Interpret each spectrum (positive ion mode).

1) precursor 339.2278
80.9483 5
82.0658 10 C5H8N+
82.9454 5
98.0969 18 C6H12N+
110.0604 76 C6H8NO+
111.0444 6 C6H7O2+
138.1277 4
180.1383 100 C11H18NO+
194.1541 5 C12H20NO+
197.1651 16 C11H21N2O+
210.1491 4 C12H20NO2+
307.2018 50 C17H27N2O3+
321.2171 6 C18H29N2O3+
339.2270 22 precursor
Ion C18H31N2O4+, likely [M+H]+ of C18H30N2O4; structure open. Estimated probability 0.85. Observed at 5.1 min.

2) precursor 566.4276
83.0860 2 C6H11+
100.1124 30 C6H14N+
111.0442 2 C6H7O2+
114.0915 5 C6H12NO+
126.0914 2 C7H12NO+
128.0706 2 C6H10NO2+
139.0865 2 C7H11N2O+
182.1538 6 C11H20NO+
196.1694 17 C12H22NO+
209.1646 18 C12H21N2O+
210.1486 16 C12H20NO2+
213.1959 8 C12H25N2O+
223.1439 2 C12H19N2O2+
226.1911 7 C12H24N3O+
227.1751 2 C12H23N2O2+
228.1592 3 C12H22NO3+
322.2485 13
323.2323 3 C16H29N5O2+•
326.2798 2
336.2277 3
339.2751 5 C18H35N4O2+
340.2589 2
341.2430 2
435.3322 3
439.3639 6 C24H47N4O3+
449.3114 1
548.4167 22 C30H54N5O4+
566.4272 100 precursor
Ion C30H56N5O5+, likely [M+H]+ of C30H55N5O5; structure open. Class: Lactams. Estimated probability 0.91. Observed at 5.0 min.

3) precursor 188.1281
79.0549 4
83.0861 73 C6H11+
84.0450 4
86.0970 4 C5H12N+
93.0705 10 C7H9+
95.0861 6 C7H11+
107.0859 3
110.0967 7 C7H12N+
111.0808 80 C7H11O+
121.0650 6 C8H9O+
125.0963 11 C8H13O+
128.1071 35 C7H14NO+
129.0912 5 C7H13O2+
138.0914 17 C8H12NO+
139.0754 100 C8H11O2+
143.1070 6 C8H15O2+
153.0913 5 C9H13O2+
156.1020 76 C8H14NO2+
157.0860 23 C8H13O3+
171.1019 6 C9H15O3+
174.1126 61 C8H16NO3+
Ion C9H18NO3+, likely [M+H]+ of C9H17NO3; structure open. Class: Fatty Acyls. Estimated probability 0.93. Observed at 4.5 min.
Chance of each structure for C9H17NO3 [M+H]+: methyl 8-amino-8-oxooctanoate, COC(=O)CCCCCCC(N)=O, p=0.35 | 9-amino-9-oxononanoic acid, NC(=O)CCCCCCCC(=O)O, p=0.04 | none of these, p=0.61

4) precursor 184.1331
79.0549 21 C6H7+
81.0704 22 C6H9+
83.0496 9 C5H7O+
86.0605 5 C4H8NO+
93.0704 48 C7H9+
95.0859 16 C7H11+
96.0811 4
97.0655 14 C6H9O+
97.1017 24 C7H13+
100.0763 9 C5H10NO+
105.0703 4 C8H9+
107.0858 18 C8H11+
111.1172 8 C8H15+
113.9638 11
114.1281 5 C7H16N+
114.9658 6
121.1014 100 C9H13+
124.0757 4 C7H10NO+
131.0857 13 C10H11+
138.1278 42 C9H16N+
139.1117 42 C9H15O+
142.0498 5
142.9612 4
149.0962 21 C10H13O+
156.1384 19 C9H18NO+
166.1227 12 C10H16NO+
167.1068 12 C10H15O2+
184.1333 67 precursor
Composition C10H18NO2+; not identified further. Estimated probability 1.00. Observed at 4.9 min.
Chance of each structure: azacycloundecane-2,11-dione, O=C1CCCCCCCCC(=O)N1 as [M+H]+, p=0.09 | 10-amino-10-oxodecanoic acid, NC(=O)CCCCCCCCC(=O)O as [M+H-H2O]+, p=0.05 | none of these, p=0.86

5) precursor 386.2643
89.0603 7
100.0761 4 C5H10NO+
100.1125 20 C6H14N+
111.0443 12 C6H7O2+
114.0917 10 C6H12NO+
128.0707 15 C6H10NO2+
133.0861 3
140.0708 4 C7H10NO2+
182.1540 28 C11H20NO+
209.1641 4
210.1489 100 C12H20NO2+
227.1750 9 C12H23N2O2+
228.1594 13 C12H22NO3+
242.1749 19 C13H24NO3+
259.2014 12 C13H27N2O3+
337.2119 27 C18H29N2O4+
354.2387 7 C18H32N3O4+
369.2388 28 C19H33N2O5+
386.2652 24 precursor
Ion C19H36N3O5+, likely [M+H]+ of C19H35N3O5; structure open. Estimated probability 0.92. Observed at 4.7 min.

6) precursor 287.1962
83.0499 5 C5H7O+
83.0862 40 C6H11+
100.1126 8 C6H14N+
111.0445 10 C6H7O2+
115.0757 6 C6H11O2+
128.1072 100 C7H14NO+
129.0549 4
145.1337 19 C7H17N2O+
222.8993 6
227.1757 12 C12H23N2O2+
240.9095 7
255.1704 94 C13H23N2O3+
259.1998 7
Composition C14H27N2O4+; not identified further. Estimated probability 1.00. Observed at 4.7 min.

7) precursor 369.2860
83.0862 2 C6H11+
98.0969 1
100.1125 29 C6H14N+
117.1389 2 C6H17N2+
126.0915 2 C7H12NO+
143.1179 6 C7H15N2O+
209.1648 11 C12H21N2O+
225.1596 14 C12H21N2O2+
226.1913 3 C12H24N3O+
227.1754 5 C12H23N2O2+
252.1706 1 C13H22N3O2+
253.1546 18 C13H21N2O3+
351.2752 7 C19H35N4O2+
369.2859 100 precursor
Precursor ion composition C19H37N4O3+; no structure assigned. Observed at 4.6 min.

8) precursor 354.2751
100.1125 20 C6H14N+
112.1126 5 C7H14N+
140.1069 7 C8H14NO+
182.1904 10 C12H24N+
199.2169 18 C12H27N2+
210.1852 8 C13H24NO+
227.2117 22 C13H27N2O+
308.2694 30 C18H34N3O+
326.2802 100 C18H36N3O2+
336.2645 35 C19H34N3O2+
354.2750 87 precursor
Composition C19H36N3O3+; not identified further. Estimated probability 0.99. Observed at 5.0 min.

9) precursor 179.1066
81.0704 5 C6H9+
91.0546 10 C7H7+
93.0702 11 C7H9+
95.0494 7 C6H7O+
95.0860 4 C7H11+
97.9916 5
105.0701 16 C8H9+
107.0859 21 C8H11+
109.0649 7 C7H9O+
109.1013 5 C8H13+
116.0019 3
119.0854 6 C9H11+
121.0649 8 C8H9O+
121.1012 4 C9H13+
123.0805 5 C8H11O+
133.0648 10 C9H9O+
133.1013 51 C10H13+
135.1170 3 C10H15+
136.0461 3
137.0598 4 C8H9O2+
137.0960 12 C9H13O+
137.1064 4
151.0755 4 C9H11O2+
151.1116 5 C10H15O+
161.0592 6
161.0963 30 C11H13O+
161.1084 4
179.1064 100 precursor
Composition C11H15O2+; not identified further. Estimated probability 1.00. Observed at 4.8 min.

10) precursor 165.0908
91.0546 3
95.0495 4
105.0703 100 C8H9+
116.9664 3
119.0858 9 C9H11+
121.0651 69 C8H9O+
123.0807 6 C8H11O+
129.0703 6 C10H9+
137.0959 4
141.9782 15
142.0256 8
147.0805 43 C10H11O+
165.0910 48 precursor
Composition C10H13O2+; not identified further. May be an in-source fragment. Estimated probability 1.00. Observed at 4.8 min.

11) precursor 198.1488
85.0653 6 C5H9O+
88.1127 12 C5H14N+
91.0548 52 C7H7+
93.0704 5 C7H9+
94.0735 4
96.0894 3
107.0860 7 C8H11+
108.0892 17
111.0809 4
124.0757 4
133.9684 3
134.1045 17
135.1173 4 C10H15+
136.1203 27
139.0755 3
152.0791 6
152.1436 5 C10H18N+
162.0995 16
170.0900 4
170.1541 100 C10H20NO+
180.1104 51
180.1386 5 C11H18NO+
198.1479 24 precursor
Composition C11H20NO2+; not identified further. Estimated probability 0.95. Observed at 4.9 min.

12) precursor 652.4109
87.0446 17 C4H7O2+
89.0603 100 C4H9O2+
131.0704 6 C6H11O3+
133.0861 58 C6H13O3+
177.1120 12 C8H17O4+
635.3824 4
C28H58O15, [M+NH4]+: HO-PEG14-OH or an isomer (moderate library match). OCCOCCOCCOCCOCCOCCOCCOCCOCCOCCOCCOCCOCCOCCO. Observed at 4.7 min.

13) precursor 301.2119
83.0862 6 C6H11+
100.1125 44 C6H14N+
111.0445 8 C6H7O2+
115.0754 3
129.0547 3
142.1227 100 C8H16NO+
159.1492 20 C8H19N2O+
163.0730 3
182.1544 4 C11H20NO+
210.1490 25 C12H20NO2+
228.1595 15 C12H22NO3+
269.1859 72 C14H25N2O3+
301.2135 22 precursor
Ion C15H29N2O4+, likely [M+H]+ of C15H28N2O4; structure open. Class: Fatty Acyls. Estimated probability 1.00. Observed at 4.8 min.
Chance of each structure for C15H28N2O4 [M+H]+: CC(=O)NCCCCCCNC(=O)CCCCCC(=O)O (in silico), p=0.06 | COC(=O)CCCCC(=O)NCCCCCCNC(C)=O (in silico), p=0.06 | none of these, p=0.88

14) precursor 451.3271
80.9485 4
83.0861 7 C6H11+
98.0969 31 C6H12N+
100.1125 20 C6H14N+
110.0604 11 C6H8NO+
111.0444 7 C6H7O2+
128.0709 16 C6H10NO2+
128.1067 9 C7H14NO+
140.0706 7 C7H10NO2+
166.1592 3
180.1385 17 C11H18NO+
182.1540 23 C11H20NO+
207.1490 8 C12H19N2O+
208.1335 8 C12H18NO2+
209.1652 11 C12H21N2O+
210.1488 100 C12H20NO2+
227.1754 19 C12H23N2O2+
228.1592 8 C12H22NO3+
237.1573 53 C8H21N4O4+
237.1803 3
255.1709 8 C13H23N2O3+
307.2010 6
324.2643 6 C18H34N3O2+
336.2283 11 C18H30N3O3+
337.2122 43 C18H29N2O4+
354.2385 74 C18H32N3O4+
433.3178 16 C24H41N4O3+
451.3276 63 precursor
Composition C24H43N4O4+; not identified further. Class: Lactams. Estimated probability 0.98. Observed at 4.7 min.

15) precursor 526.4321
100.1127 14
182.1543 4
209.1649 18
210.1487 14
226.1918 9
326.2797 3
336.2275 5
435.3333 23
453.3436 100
Unassigned. Observed at 4.9 min.

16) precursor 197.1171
81.0705 6 C6H9+
91.0548 6 C7H7+
93.0704 12 C7H9+
95.0496 4 C6H7O+
95.0860 12 C7H11+
105.0703 10 C8H9+
107.0859 39 C8H11+
109.0652 10 C7H9O+
109.1017 5 C8H13+
119.0857 4 C9H11+
121.0649 6 C8H9O+
123.0805 5 C8H11O+
133.1013 40 C10H13+
135.1169 57 C10H15+
137.0597 3 C8H9O2+
137.0962 6 C9H13O+
151.0755 22 C9H11O2+
151.1120 5 C10H15O+
161.0961 33 C11H13O+
169.0858 11
179.1067 100 C11H15O2+
197.1172 93 precursor
[M+H]+, C11H16O3, CC1(C)CC(O)CC2(C)OC(=O)C=C12, Loliolide [level 2]. (Benzofurans). Observed at 4.9 min.

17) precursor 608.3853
87.0447 15 C4H7O2+
89.0603 100 C4H9O2+
131.0704 5
133.0861 65 C6H13O3+
177.1122 14 C8H17O4+
591.3580 5
C26H54O14, [M+NH4]+: HO-PEG13-OH or an isomer (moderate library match). C(COCCO)OCCOCCOCCOCCOCCOCCOCCOCCOCCOCCOCCO. Observed at 4.6 min.

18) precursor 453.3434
83.0861 2 C6H11+
100.1125 30 C6H14N+
111.0443 2 C6H7O2+
127.0867 2 C6H11N2O+
128.0707 3 C6H10NO2+
139.0865 3 C7H11N2O+
140.0705 1 C7H10NO2+
182.1539 10 C11H20NO+
209.1647 31 C12H21N2O+
210.1487 27 C12H20NO2+
226.1912 12 C12H24N3O+
227.1753 2 C12H23N2O2+
228.1594 2 C12H22NO3+
308.2695 1
326.2798 5
335.2443 1 C18H31N4O2+
336.2278 10 C18H30N3O3+
417.3224 2 C24H41N4O2+
435.3329 36 C24H43N4O3+
453.3434 100 precursor
Composition C24H45N4O4+; not identified further. Class: Lactams. Estimated probability 1.00. Observed at 4.8 min.

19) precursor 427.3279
83.0860 6 C6H11+
100.1126 37 C6H14N+
142.1227 100 C8H16NO+
159.1492 15 C8H19N2O+
182.1543 5 C11H20NO+
210.1488 29 C12H20NO2+
228.1597 15 C12H22NO3+
268.2019 9 C14H26N3O2+
269.1858 69 C14H25N2O3+
367.3074 5 C20H39N4O2+
368.2896 5
409.3164 10
427.3276 69 precursor
Ion C22H43N4O4+, likely [M+H]+ of C22H42N4O4; structure open. Estimated probability 0.99. Observed at 4.6 min.
Chance of each structure for C22H42N4O4 [M+H]+: CC(=O)NCCCCCCNC(=O)CCCCC(=O)NCCCCCCNC(C)=O (in silico), p=0.15 | none of these, p=0.85

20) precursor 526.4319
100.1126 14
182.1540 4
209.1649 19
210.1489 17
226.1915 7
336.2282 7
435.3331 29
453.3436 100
Unassigned. Observed at 4.7 min.

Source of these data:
Source given for the study: environmental samples
Acquired on: Q Exactive
Preparation in this study: XAD resin in situ extraction of marine sediment; methanol elution; LC-MS/MS on Q Exactive.
Extract: XAD resin in situ extraction
Material: marine sediment
Dataset: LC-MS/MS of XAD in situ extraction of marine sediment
